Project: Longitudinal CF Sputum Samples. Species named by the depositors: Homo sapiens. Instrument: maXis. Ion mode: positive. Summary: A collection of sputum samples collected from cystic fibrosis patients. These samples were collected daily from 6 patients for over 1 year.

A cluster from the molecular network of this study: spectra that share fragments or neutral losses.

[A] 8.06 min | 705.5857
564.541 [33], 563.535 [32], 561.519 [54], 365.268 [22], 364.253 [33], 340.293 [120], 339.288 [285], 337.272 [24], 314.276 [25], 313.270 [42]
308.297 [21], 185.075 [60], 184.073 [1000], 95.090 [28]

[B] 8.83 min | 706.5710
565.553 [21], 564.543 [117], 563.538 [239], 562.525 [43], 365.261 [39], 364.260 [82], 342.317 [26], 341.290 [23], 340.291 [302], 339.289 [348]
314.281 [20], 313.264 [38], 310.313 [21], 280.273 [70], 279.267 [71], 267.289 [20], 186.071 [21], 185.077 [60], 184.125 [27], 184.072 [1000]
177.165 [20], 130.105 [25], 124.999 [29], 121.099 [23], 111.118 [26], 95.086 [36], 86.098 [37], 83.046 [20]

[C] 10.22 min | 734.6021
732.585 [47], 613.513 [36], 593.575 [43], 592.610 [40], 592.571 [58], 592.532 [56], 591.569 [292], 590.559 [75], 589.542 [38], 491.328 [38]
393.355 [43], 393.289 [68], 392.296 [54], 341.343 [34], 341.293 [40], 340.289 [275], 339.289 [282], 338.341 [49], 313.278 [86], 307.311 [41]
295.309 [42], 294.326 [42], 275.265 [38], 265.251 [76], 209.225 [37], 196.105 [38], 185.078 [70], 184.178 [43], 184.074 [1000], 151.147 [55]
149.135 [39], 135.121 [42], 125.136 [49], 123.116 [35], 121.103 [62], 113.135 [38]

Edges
B - A: 0.985 (+O -HN)
C - B: 28.031 (+C2H4)

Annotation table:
A: Fragments are those of a sphingomyelin. Mass fits SM 34:0;O2, C39H81N2O6P, as [M+H]+.
B: Level 3: PC O-31:0 | C39H80NO7P | [M+H]+.
C: ether phosphatidylcholine; PC O-33:0; C41H84NO7P; [M+H]+. Sum composition; the individual chains are not resolved.
